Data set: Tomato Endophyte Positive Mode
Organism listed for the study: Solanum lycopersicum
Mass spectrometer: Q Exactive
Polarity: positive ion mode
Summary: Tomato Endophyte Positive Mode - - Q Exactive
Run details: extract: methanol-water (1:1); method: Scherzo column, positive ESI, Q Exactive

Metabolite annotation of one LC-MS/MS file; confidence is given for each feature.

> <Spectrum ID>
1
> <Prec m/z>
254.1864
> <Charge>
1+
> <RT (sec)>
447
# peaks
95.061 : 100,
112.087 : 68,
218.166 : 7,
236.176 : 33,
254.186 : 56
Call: Ion formula C13H24N3O2+; adduct and structure open. Class: Fatty Acyls.
Peak formulas, by exact mass: 95.061 = C5H7N2+ | 112.087 = C5H10N3+ | 218.166 = C13H20N3+ loss of 2 H2O | 236.176 = C13H22N3O+ loss of H2O | 254.186 = C13H24N3O2+ precursor

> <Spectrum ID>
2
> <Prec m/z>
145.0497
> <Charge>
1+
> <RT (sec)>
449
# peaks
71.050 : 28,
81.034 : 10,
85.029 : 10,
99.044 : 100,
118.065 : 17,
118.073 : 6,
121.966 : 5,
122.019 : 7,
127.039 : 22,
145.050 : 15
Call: Ion formula C6H9O4+; adduct and structure open.
Peak formulas, by exact mass: 71.050 = C4H7O+ loss of C2H2O3 | 81.034 = C5H5O+ loss of CH2O2 + H2O | 85.029 = C4H5O2+ loss of C2H4O2 | 99.044 = C5H7O2+ loss of CH2O2 | 127.039 = C6H7O3+ loss of H2O | 145.050 = C6H9O4+ precursor

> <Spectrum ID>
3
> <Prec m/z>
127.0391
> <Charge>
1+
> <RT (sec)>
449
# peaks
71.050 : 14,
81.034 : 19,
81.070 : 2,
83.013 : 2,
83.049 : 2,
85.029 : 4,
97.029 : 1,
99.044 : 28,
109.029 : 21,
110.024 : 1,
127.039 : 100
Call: Ion formula C6H7O3+; adduct and structure open. May be an in-source fragment.
Peak formulas, by exact mass: 71.050 = C4H7O+ loss of C2O2 | 81.034 = C5H5O+ loss of CH2O2 | 83.013 = C4H3O2+ loss of C2H4O | 83.049 = C5H7O+ loss of CO2 | 85.029 = C4H5O2+ loss of C2H2O | 97.029 = C5H5O2+ loss of CH2O | 99.044 = C5H7O2+ loss of CO | 109.029 = C6H5O2+ loss of H2O | 127.039 = C6H7O3+ precursor

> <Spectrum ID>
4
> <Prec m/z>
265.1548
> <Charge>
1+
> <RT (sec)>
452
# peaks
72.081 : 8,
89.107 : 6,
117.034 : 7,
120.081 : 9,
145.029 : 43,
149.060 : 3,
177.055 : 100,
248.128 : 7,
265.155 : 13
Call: [M+H]+, C14H20N2O3, c1cc(O)c(OC)cc1C=CC(=O)NCCCCN, Feruloylputrescine [level 2]. Class: Cinnamic acids and derivatives.
Peak formulas, by exact mass: 72.081 = C4H10N+ (piece *CCCCN) | 89.107 = C4H13N2+ (piece *NCCCCN) | 117.034 = C8H5O+ | 145.029 = C9H5O2+ | 177.055 = C10H9O3+ feruloyl acylium | 248.128 = C14H18NO3+ loss of NH3 | 265.155 = C14H21N2O3+ precursor

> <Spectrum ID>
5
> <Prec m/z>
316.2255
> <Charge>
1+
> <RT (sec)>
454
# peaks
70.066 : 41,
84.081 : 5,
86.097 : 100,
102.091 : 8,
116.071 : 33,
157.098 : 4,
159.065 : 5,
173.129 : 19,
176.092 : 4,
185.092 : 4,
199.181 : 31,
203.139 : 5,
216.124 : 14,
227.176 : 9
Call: C15H30N3O4+; most likely C15H29N3O4 as [M+H]+. No structure assigned.
Peak formulas, by exact mass: 70.066 = C4H8N+ | 84.081 = C5H10N+ | 86.097 = C5H12N+ | 102.091 = C5H12NO+ | 116.071 = C5H10NO2+ | 157.098 = C7H13N2O2+ | 159.065 = C7H11O4+ | 173.129 = C8H17N2O2+ | 199.181 = C11H23N2O+ | 203.139 = C9H19N2O3+ | 216.124 = C10H18NO4+ | 227.176 = C12H23N2O2+ loss of C3H7NO2

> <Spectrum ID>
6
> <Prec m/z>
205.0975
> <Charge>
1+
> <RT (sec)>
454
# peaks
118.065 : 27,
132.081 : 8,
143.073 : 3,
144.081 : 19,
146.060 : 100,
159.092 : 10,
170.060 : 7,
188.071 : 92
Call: Level 2: Tryptophan | C11H12N2O2 | [M+H]+ | NC(Cc1c[nH]c2ccccc12)C(=O)O Could also be O=C(O)CNCc1c[nH]c2ccccc12. Class: Indoles and derivatives.
Peak formulas, by exact mass: 118.065 = C8H8N+ loss of C3H5NO2 | 132.081 = C9H10N+ loss of C2H3NO2 | 144.081 = C10H10N+ loss of CH3NO2 | 146.060 = C9H8NO+ loss of C2H5NO | 159.092 = C10H11N2+ loss of CH2O2 | 170.060 = C11H8NO+ loss of H2O + NH3 | 188.071 = C11H10NO2+ loss of NH3

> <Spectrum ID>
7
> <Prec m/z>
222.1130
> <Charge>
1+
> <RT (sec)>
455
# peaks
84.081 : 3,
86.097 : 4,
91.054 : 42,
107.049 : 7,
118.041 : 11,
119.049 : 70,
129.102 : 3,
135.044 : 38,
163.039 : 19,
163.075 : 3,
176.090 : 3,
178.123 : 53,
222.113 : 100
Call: Ion formula C12H16NO3+; adduct and structure open.
Peak formulas, by exact mass: 84.081 = C5H10N+ | 86.097 = C5H12N+ | 91.054 = C7H7+ | 107.049 = C7H7O+ | 118.041 = C8H6O+• | 119.049 = C8H7O+ | 135.044 = C8H7O2+ loss of C4H9NO | 163.039 = C9H7O3+ loss of C3H9N | 178.123 = C11H16NO+ loss of CO2 | 222.113 = C12H16NO3+ precursor

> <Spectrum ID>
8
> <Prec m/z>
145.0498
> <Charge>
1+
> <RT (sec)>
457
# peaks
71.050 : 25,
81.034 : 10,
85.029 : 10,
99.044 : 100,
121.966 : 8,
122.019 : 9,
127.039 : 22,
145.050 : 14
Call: Ion formula C6H9O4+; adduct and structure open. May be an in-source fragment.
Peak formulas, by exact mass: 71.050 = C4H7O+ loss of C2H2O3 | 81.034 = C5H5O+ loss of CH2O2 + H2O | 85.029 = C4H5O2+ loss of C2H4O2 | 99.044 = C5H7O2+ loss of CH2O2 | 127.039 = C6H7O3+ loss of H2O | 145.050 = C6H9O4+ precursor

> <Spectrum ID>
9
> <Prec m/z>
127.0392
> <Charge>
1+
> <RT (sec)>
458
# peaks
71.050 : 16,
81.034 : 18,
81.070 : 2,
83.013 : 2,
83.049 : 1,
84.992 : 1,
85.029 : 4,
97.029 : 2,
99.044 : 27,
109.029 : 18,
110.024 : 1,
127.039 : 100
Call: Ion formula C6H7O3+; adduct and structure open. May be an in-source fragment.
Peak formulas, by exact mass: 71.050 = C4H7O+ loss of C2O2 | 81.034 = C5H5O+ loss of CH2O2 | 83.013 = C4H3O2+ loss of C2H4O | 83.049 = C5H7O+ loss of CO2 | 84.992 = C3HO3+ loss of C3H6 | 85.029 = C4H5O2+ loss of C2H2O | 97.029 = C5H5O2+ loss of CH2O | 99.044 = C5H7O2+ loss of CO | 109.029 = C6H5O2+ loss of H2O | 127.039 = C6H7O3+ precursor

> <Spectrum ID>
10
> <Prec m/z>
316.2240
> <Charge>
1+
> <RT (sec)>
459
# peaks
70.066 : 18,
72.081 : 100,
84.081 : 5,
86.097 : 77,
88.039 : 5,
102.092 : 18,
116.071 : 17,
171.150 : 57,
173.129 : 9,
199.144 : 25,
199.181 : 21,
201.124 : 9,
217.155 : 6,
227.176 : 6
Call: C15H30N3O4+; most likely C15H29N3O4 as [M+H]+. No structure assigned.
Peak formulas, by exact mass: 70.066 = C4H8N+ | 72.081 = C4H10N+ | 84.081 = C5H10N+ | 86.097 = C5H12N+ | 88.039 = C3H6NO2+ | 102.092 = C5H12NO+ | 116.071 = C5H10NO2+ | 171.150 = C9H19N2O+ | 173.129 = C8H17N2O2+ | 199.144 = C10H19N2O2+ | 199.181 = C11H23N2O+ | 201.124 = C9H17N2O3+ | 217.155 = C10H21N2O3+ loss of C5H9NO | 227.176 = C12H23N2O2+ loss of C3H7NO2

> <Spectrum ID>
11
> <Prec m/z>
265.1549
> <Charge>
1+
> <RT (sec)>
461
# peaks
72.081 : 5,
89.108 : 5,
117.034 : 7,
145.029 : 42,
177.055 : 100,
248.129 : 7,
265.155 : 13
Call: Neutral formula C14H20N2O3 ([M+H]+); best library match Feruloylputrescine, SMILES COc1cc(C=CC(=O)NCCCCN)ccc1O. Belongs to Phenylpropanoids and polyketides > Cinnamic acids and derivatives.
Peak formulas, by exact mass: 72.081 = C4H10N+ (piece *CCCCN) | 89.108 = C4H13N2+ (piece *NCCCCN) | 117.034 = C8H5O+ | 145.029 = C9H5O2+ | 177.055 = C10H9O3+ feruloyl acylium | 248.129 = C14H18NO3+ loss of NH3 | 265.155 = C14H21N2O3+ precursor

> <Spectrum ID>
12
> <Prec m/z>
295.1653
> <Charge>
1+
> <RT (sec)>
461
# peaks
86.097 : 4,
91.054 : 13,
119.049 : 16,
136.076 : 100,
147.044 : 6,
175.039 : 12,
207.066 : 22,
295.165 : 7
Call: [M+H]+ of C15H22N2O4: H-Tyr-Leu-OH, CC(C)CC(NC(=O)C(N)Cc1ccc(O)cc1)C(=O)O, or an isomer much like it. Class: Carboxylic acids and derivatives.
Ranked candidates for C15H22N2O4 [M+H]+: H-Tyr-Leu-OH, CC(C)CC(NC(=O)C(N)Cc1ccc(O)cc1)C(=O)O, p=39% | H-Tyr-Ile-OH, CCC(C)C(NC(=O)C(N)Cc1ccc(O)cc1)C(=O)O, p=9% | other, p=52%
Peak formulas, by exact mass: 86.097 = C5H12N+ | 91.054 = C7H7+ | 119.049 = C8H7O+ | 136.076 = C8H10NO+ | 147.044 = C9H7O2+ | 207.066 = C11H11O4+ loss of C4H12N2 | 295.165 = C15H23N2O4+ precursor

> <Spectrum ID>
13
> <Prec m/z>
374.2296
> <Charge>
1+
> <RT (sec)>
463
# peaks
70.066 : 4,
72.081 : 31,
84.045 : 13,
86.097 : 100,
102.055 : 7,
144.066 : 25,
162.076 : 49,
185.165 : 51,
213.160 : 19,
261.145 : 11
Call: C17H32N3O6+; most likely C17H31N3O6 as [M+H]+. No structure assigned.
Peak formulas, by exact mass: 72.081 = C4H10N+ | 84.045 = C4H6NO+ | 86.097 = C5H12N+ | 102.055 = C4H8NO2+ | 144.066 = C6H10NO3+ | 162.076 = C6H12NO4+ | 185.165 = C10H21N2O+ | 213.160 = C11H21N2O2+ | 261.145 = C11H21N2O5+

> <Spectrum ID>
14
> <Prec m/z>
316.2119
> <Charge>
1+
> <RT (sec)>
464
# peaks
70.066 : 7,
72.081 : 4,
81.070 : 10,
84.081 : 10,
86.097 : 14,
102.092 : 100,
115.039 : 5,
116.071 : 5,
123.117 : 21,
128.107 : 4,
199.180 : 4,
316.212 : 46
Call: C16H30NO5+; most likely C16H29NO5 as [M+H]+. No structure assigned. Class: Fatty Acyls.
Ranked candidates for C16H29NO5 [M+H]+: COC(=O)CCC(=O)OCCN1C(C)(C)CC(O)CC1(C)C, p=10% | CC1(C)CC(OC(=O)CCCC(=O)O)CC(C)(C)N1CCO (in silico), p=4% | COC(=O)CCC(=O)OC1CC(C)(C)N(CCO)C(C)(C)C1 (in silico), p=4% | other, p=82%
Peak formulas, by exact mass: 70.066 = C4H8N+ | 72.081 = C4H10N+ | 81.070 = C6H9+ | 84.081 = C5H10N+ | 86.097 = C5H12N+ | 102.092 = C5H12NO+ | 115.039 = C5H7O3+ | 116.071 = C5H10NO2+ | 123.117 = C9H15+ | 128.107 = C7H14NO+ | 316.212 = C16H30NO5+ precursor

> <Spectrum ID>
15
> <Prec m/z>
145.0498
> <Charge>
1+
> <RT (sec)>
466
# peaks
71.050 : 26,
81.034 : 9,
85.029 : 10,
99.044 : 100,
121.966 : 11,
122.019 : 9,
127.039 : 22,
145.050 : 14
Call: Ion formula C6H9O4+; adduct and structure open.
Peak formulas, by exact mass: 71.050 = C4H7O+ loss of C2H2O3 | 81.034 = C5H5O+ loss of CH2O2 + H2O | 85.029 = C4H5O2+ loss of C2H4O2 | 99.044 = C5H7O2+ loss of CH2O2 | 127.039 = C6H7O3+ loss of H2O | 145.050 = C6H9O4+ precursor

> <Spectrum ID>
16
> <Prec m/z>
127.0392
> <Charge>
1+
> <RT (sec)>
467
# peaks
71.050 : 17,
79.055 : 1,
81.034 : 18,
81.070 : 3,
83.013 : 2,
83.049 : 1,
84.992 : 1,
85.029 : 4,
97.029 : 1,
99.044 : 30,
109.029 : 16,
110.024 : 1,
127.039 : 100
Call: Ion formula C6H7O3+; adduct and structure open.
Peak formulas, by exact mass: 71.050 = C4H7O+ loss of C2O2 | 81.034 = C5H5O+ loss of CH2O2 | 83.013 = C4H3O2+ loss of C2H4O | 83.049 = C5H7O+ loss of CO2 | 84.992 = C3HO3+ loss of C3H6 | 85.029 = C4H5O2+ loss of C2H2O | 97.029 = C5H5O2+ loss of CH2O | 99.044 = C5H7O2+ loss of CO | 109.029 = C6H5O2+ loss of H2O | 127.039 = C6H7O3+ precursor

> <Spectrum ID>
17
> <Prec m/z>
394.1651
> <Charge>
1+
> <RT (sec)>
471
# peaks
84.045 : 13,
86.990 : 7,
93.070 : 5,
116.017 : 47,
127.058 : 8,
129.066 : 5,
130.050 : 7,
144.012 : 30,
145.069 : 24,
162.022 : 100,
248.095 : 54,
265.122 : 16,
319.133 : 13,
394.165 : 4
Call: Ion formula C15H28N3O7S+; adduct and structure open. Class: Carboxylic acids and derivatives.
Peak formulas, by exact mass: 84.045 = C4H6NO+ | 86.990 = C3H3OS+ | 93.070 = C7H9+ | 116.017 = C4H6NOS+ | 127.058 = C7H11S+ | 129.066 = C5H9N2O2+ | 130.050 = C5H8NO3+ | 144.012 = C5H6NO2S+ | 145.069 = C7H13OS+ | 162.022 = C5H8NO3S+ | 248.095 = C10H18NO4S+ | 265.122 = C10H21N2O4S+ | 319.133 = C13H23N2O5S+ loss of C2H5NO2 | 394.165 = C15H28N3O7S+ precursor

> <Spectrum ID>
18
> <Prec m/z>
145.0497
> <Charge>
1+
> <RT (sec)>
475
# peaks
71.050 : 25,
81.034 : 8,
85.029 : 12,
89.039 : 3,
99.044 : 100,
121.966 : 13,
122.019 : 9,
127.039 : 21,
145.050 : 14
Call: Ion formula C6H9O4+; adduct and structure open. May be an in-source fragment.
Peak formulas, by exact mass: 71.050 = C4H7O+ loss of C2H2O3 | 81.034 = C5H5O+ loss of CH2O2 + H2O | 85.029 = C4H5O2+ loss of C2H4O2 | 99.044 = C5H7O2+ loss of CH2O2 | 127.039 = C6H7O3+ loss of H2O | 145.050 = C6H9O4+ precursor

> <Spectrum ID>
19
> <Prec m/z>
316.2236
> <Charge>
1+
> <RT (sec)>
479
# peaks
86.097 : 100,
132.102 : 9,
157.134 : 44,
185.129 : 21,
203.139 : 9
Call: C15H30N3O4+; most likely C15H29N3O4 as [M+H]+. No structure assigned.
Ranked candidates for C15H29N3O4 [M+H]+: Leu-Ala-Leu, CC(C)CC(N)C(=O)NC(C)C(=O)NC(CC(C)C)C(=O)O, p=13% | other, p=87%
Peak formulas, by exact mass: 86.097 = C5H12N+ | 132.102 = C6H14NO2+ | 157.134 = C8H17N2O+ | 185.129 = C9H17N2O2+ | 203.139 = C9H19N2O3+

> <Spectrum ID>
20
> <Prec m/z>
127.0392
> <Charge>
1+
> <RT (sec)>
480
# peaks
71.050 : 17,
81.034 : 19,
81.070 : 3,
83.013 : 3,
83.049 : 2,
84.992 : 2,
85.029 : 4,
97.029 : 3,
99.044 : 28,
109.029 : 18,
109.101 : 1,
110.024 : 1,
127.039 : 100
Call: Ion formula C6H7O3+; adduct and structure open. May be an in-source fragment.
Peak formulas, by exact mass: 71.050 = C4H7O+ loss of C2O2 | 81.034 = C5H5O+ loss of CH2O2 | 83.013 = C4H3O2+ loss of C2H4O | 83.049 = C5H7O+ loss of CO2 | 84.992 = C3HO3+ loss of C3H6 | 85.029 = C4H5O2+ loss of C2H2O | 97.029 = C5H5O2+ loss of CH2O | 99.044 = C5H7O2+ loss of CO | 109.029 = C6H5O2+ loss of H2O | 127.039 = C6H7O3+ precursor
